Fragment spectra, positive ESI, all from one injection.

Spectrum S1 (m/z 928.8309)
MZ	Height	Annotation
91.0539	0.06	C7H7+
93.0696	0.11	C7H9+
95.0853	0.27	C7H11+
97.1010	0.12	C7H13+
105.0697	0.07	C8H9+
107.0854	0.11	C8H11+
109.1011	0.20	C8H13+
111.1168	0.07	C8H15+
119.0855	0.06	C9H11+
121.1012	0.23	C9H13+
123.1169	0.14	C9H15+
131.0855	0.08	C10H11+
133.1011	0.07	C10H13+
135.1170	0.17	C10H15+
137.1328	0.06	C10H17+
145.1016	0.06	C11H13+
149.1325	0.09	C11H17+
159.1170	0.07	C12H15+
173.1324	0.06	C13H17+
205.1951	0.17	C15H25+
239.2370	0.05	C16H31O+
265.2527	0.13	C18H33O+
267.2687	0.06	C18H35O+
271.2424	0.16	C20H31+
289.2523	0.10	C20H33O+
313.2742	0.10	C19H37O3+
339.2895	0.25	C21H39O3+
341.3052	0.27	C21H41O3+
551.5037	0.13	C35H67O4+
577.5187	0.13	C37H69O4+
579.5345	0.11	C37H71O4+
605.5504	1.00	C39H73O4+
607.5640	0.06	C39H75O4+
627.5344	0.28	C41H71O4+
629.5507	0.28	C41H73O4+
655.5664	0.21	C43H75O4+
What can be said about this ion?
Level 3: TG 56:4 | C59H106O6 | [M+NH4]+. Sum composition; the individual chains are not resolved. Elutes at 28.3 min.

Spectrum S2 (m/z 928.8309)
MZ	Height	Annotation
289.2018	0.04
341.2366	0.03
551.4836	0.07
577.4956	0.06
579.5099	0.07
601.4952	0.02
603.5293	0.03
605.5155	1.00	C38H69O5+
607.5572	0.07
627.5131	0.20
629.5392	0.15	C40H71NO4+•
631.5436	0.02
655.5744	0.10
657.6144	0.02
893.7765	0.08
911.1855	0.04
911.7973	0.47
Annotation?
C59H110NO6+; most likely C59H106O6 as [M+NH4]+. No structure assigned. Class: Glycerolipids. Estimated probability 1.00. Elutes at 28.3 min.

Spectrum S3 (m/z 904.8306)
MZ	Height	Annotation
95.0853	0.12	C7H11+
97.1009	0.08	C7H13+
109.1010	0.10	C8H13+
111.1166	0.04	C8H15+
121.1012	0.05	C9H13+
123.1167	0.05	C9H15+
135.1168	0.06	C10H15+
137.1324	0.03
149.1325	0.03
151.1479	0.02
239.2367	0.04
247.2421	0.05	C18H31+
265.2525	0.15	C18H33O+
267.2684	0.02
293.2839	0.06	C20H37O+
339.2897	0.03
549.4870	0.03
577.5187	0.39	C37H69O4+
603.5342	0.36	C39H71O4+
605.5499	1.00	C39H73O4+
631.5652	0.32	C41H75O4+
633.5817	0.04
What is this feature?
triacylglycerol; TG 54:2; C57H106O6; [M+NH4]+. Elutes at 28.3 min.

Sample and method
Organism: Homo sapiens
MS platform: LTQ Orbitrap Velos
Strain: Huh7 cell line
Method: positive ion mode lipidomics, LC-MS/MS
Treatment: mock infection
Time: 24 h post infection
Material: cultured cells (lipid extract)
Dataset: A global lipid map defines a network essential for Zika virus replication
